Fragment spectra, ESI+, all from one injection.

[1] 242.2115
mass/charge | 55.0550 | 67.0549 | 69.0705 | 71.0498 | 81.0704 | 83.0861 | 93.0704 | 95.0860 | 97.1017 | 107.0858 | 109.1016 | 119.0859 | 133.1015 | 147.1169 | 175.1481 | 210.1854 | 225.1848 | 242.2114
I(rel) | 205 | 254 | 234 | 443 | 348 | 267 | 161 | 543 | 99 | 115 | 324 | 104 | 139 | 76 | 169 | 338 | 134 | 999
annotation | C4H7+ | C5H7+ | C5H9+ | C4H7O+ | C6H9+ | C6H11+ | C7H9+ | C7H11+ | C7H13+ | C8H11+ | C8H13+ | C9H11+ | C10H13+ | C11H15+ loss of C3H13NO2 | C13H19+ loss of CH9NO2 | C13H24NO+ loss of CH4O | C14H25O2+ loss of NH3 | C14H28NO2+ precursor
-> Composition C14H28NO2+; not identified further. Confidence 1.00. Retention 8.7 min.

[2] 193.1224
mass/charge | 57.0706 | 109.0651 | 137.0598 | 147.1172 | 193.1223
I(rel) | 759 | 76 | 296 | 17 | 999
annotation | C4H9+ | C7H9O+ loss of C5H8O | C8H9O2+ loss of C4H8 | - | C12H17O2+ precursor
-> Composition C12H17O2+; not identified further. Likely class: Benzene and substituted derivatives. Confidence 1.00. Retention 8.6 min.

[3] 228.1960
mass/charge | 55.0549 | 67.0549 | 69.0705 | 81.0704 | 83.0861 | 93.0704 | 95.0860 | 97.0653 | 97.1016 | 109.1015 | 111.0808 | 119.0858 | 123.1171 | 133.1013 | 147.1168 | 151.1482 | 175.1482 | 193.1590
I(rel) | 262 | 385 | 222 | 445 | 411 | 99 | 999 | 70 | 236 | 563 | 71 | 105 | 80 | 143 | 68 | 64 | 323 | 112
annotation | C4H7+ | C5H7+ | C5H9+ | C6H9+ | C6H11+ | C7H9+ | C7H11+ | C6H9O+ | C7H13+ | C8H13+ | C7H11O+ | C9H11+ | C9H15+ | C10H13+ loss of C3H13NO2 | C11H15+ loss of C2H11NO2 | C11H19+ loss of C2H7NO2 | C13H19+ loss of 2 H2O + NH3 | C13H21O+ loss of H2O + NH3
-> Composition C13H26NO2+; not identified further. Likely class: Fatty Acyls. Confidence 1.00. Retention 8.7 min.

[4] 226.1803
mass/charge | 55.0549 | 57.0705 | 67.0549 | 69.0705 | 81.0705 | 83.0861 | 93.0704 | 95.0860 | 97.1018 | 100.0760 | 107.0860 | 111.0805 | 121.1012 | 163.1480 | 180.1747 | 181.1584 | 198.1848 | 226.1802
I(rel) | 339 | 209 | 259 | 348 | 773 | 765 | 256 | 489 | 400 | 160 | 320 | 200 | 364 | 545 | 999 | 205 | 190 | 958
annotation | C4H7+ | C4H9+ | C5H7+ | C5H9+ | C6H9+ | C6H11+ | C7H9+ | C7H11+ | C7H13+ | C5H10NO+ | C8H11+ | C7H11O+ | C9H13+ | C12H19+ loss of CH5NO2 | C12H22N+ loss of CH2O2 | C12H21O+ loss of CH3NO | - | C13H24NO2+ precursor
-> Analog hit: FA 13:1;O2 | [M+H-H2O]+ | delta -0.9840 | +HN -O. Ion formula C13H24NO2+. Probably O replaced by NH (such as acid to amide); the site is not known. The formula is firmer than the structure. Retention 8.5 min.

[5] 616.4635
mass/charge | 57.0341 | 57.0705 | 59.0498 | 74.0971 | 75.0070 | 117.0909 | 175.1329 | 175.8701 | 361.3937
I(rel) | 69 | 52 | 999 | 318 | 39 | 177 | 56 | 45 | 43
annotation | C3H5O+ | C4H9+ | C3H7O+ | - | - | C6H13O2+ | C9H19O3+ | - | -
-> Composition C30H66NO11+; not identified further. Likely class: Organooxygen compounds. Confidence 0.97. Retention 8.3 min.

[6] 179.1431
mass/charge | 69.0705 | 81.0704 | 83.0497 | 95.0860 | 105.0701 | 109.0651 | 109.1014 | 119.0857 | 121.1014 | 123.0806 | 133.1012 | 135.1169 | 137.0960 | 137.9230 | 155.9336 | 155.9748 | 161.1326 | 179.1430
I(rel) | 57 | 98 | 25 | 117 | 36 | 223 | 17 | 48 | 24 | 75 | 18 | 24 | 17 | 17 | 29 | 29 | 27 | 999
annotation | C5H9+ | C6H9+ loss of C6H10O | C5H7O+ loss of C7H12 | C7H11+ loss of C5H8O | C8H9+ loss of C4H10O | C7H9O+ loss of C5H10 | C8H13+ loss of C4H6O | C9H11+ loss of C3H8O | C9H13+ loss of C3H6O | C8H11O+ loss of C4H8 | C10H13+ loss of C2H6O | C10H15+ loss of C2H4O | C9H13O+ loss of C3H6 | - | - | - | C12H17+ loss of H2O | C12H19O+ precursor
-> Likely formula C12H18O ([M+H]+, ion C12H19O+). Confidence 0.84. Retention 8.8 min.

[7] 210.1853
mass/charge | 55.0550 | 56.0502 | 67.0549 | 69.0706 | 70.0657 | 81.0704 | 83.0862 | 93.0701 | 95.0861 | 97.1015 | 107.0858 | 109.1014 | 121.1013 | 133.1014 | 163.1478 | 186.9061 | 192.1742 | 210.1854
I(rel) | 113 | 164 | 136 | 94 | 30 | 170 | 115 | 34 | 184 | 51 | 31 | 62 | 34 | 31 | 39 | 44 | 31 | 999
annotation | C4H7+ | C3H6N+ | C5H7+ | C5H9+ | C4H8N+ | C6H9+ | C6H11+ | C7H9+ | C7H11+ | C7H13+ | C8H11+ | C8H13+ | C9H13+ loss of C4H11NO | C10H13+ loss of C3H11NO | C12H19+ loss of CH5NO | - | - | C13H24NO+ precursor
-> Composition C13H24NO+; not identified further. Confidence 0.99. Retention 8.4 min.
Chance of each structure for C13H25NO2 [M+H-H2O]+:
  13-aminotridec-8-enoic acid, NCCCCC=CCCCCCCC(=O)O, p=10%
  other, p=90%

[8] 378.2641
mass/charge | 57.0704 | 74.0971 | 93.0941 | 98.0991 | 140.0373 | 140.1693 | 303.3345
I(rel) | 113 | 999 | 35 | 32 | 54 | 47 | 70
annotation | C4H9+ | C4H12N+ | - | - | - | - | -
-> Composition C22H36NO4+; not identified further. Confidence 1.00. Retention 8.5 min.
Chance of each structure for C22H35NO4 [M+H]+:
  p-nitrophenyl palmitate, CCCCCCCCCCCCCCCC(=O)Oc1ccc([N+](=O)[O-])cc1, p=8%
  pentadecyl 4-nitrobenzoate, CCCCCCCCCCCCCCCOC(=O)c1ccc([N+](=O)[O-])cc1, p=3%
  other, p=89%

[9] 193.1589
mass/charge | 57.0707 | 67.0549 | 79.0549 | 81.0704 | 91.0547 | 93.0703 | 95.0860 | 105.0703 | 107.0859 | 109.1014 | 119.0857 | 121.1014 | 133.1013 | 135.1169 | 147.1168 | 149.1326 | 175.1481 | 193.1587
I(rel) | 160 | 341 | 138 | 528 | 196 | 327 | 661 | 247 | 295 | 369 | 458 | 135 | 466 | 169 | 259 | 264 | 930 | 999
annotation | C4H9+ | C5H7+ | C6H7+ | C6H9+ | C7H7+ | C7H9+ | C7H11+ loss of C6H10O | C8H9+ loss of C5H12O | C8H11+ loss of C5H10O | C8H13+ loss of C5H8O | C9H11+ loss of C4H10O | C9H13+ loss of C4H8O | C10H13+ loss of C3H8O | C10H15+ loss of C3H6O | C11H15+ loss of C2H6O | C11H17+ loss of C2H4O | C13H19+ loss of H2O | C13H21O+ precursor
-> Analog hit: 12-Hydroxy lauric acid | O=C(O)CCCCCCCCCCCO | [M+H-2H2O]+ | delta +12.0000 | +C. That gives C13H21O+. Retention 8.7 min.

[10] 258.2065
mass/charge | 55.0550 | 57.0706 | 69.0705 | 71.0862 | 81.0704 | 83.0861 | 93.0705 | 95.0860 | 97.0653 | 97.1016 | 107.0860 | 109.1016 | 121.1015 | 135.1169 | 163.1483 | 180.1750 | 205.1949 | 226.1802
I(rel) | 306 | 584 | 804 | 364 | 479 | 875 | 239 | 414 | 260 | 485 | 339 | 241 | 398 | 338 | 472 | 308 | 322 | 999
annotation | C4H7+ | C4H9+ | C5H9+ | C5H11+ | C6H9+ | C6H11+ | C7H9+ | C7H11+ | C6H9O+ | C7H13+ | C8H11+ | C8H13+ | C9H13+ | C10H15+ | C12H19+ loss of C2H9NO3 | C12H22N+ loss of C2H6O3 | - | C13H24NO2+ loss of CH4O
-> Composition C14H28NO3+; not identified further. Confidence 1.00. Retention 8.5 min.

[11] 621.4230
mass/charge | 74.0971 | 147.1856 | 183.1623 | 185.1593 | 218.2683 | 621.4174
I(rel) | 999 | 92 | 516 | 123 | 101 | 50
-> Unassigned. Retention 8.5 min.

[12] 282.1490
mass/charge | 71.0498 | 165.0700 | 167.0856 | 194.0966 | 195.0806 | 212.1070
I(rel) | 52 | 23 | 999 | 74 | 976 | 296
annotation | C4H7O+ | - | C13H11+ | C14H12N+ loss of C4H8O2 | C14H11O+ loss of C4H9NO | C14H14NO+ loss of C4H6O
-> Likely formula C18H19NO2 ([M+H]+, ion C18H20NO2+). Confidence 0.97. Retention 8.5 min.
Chance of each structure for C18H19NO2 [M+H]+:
  CCCC(=O)NC(C(=O)c1ccccc1)c1ccccc1 (in silico), p=7%
  2-methyl-N-(2-oxo-1,2-diphenylethyl)propanamide, CC(C)C(=O)NC(C(=O)c1ccccc1)c1ccccc1, p=5%
  other, p=88%

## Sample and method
Source given for the study: environmental samples
Acquired on: Q Exactive
Material: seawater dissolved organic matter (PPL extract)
Setting: shipboard incubation experiment
Method: LC-MS/MS positive mode, Q Exactive
Depth: 50m
Dataset: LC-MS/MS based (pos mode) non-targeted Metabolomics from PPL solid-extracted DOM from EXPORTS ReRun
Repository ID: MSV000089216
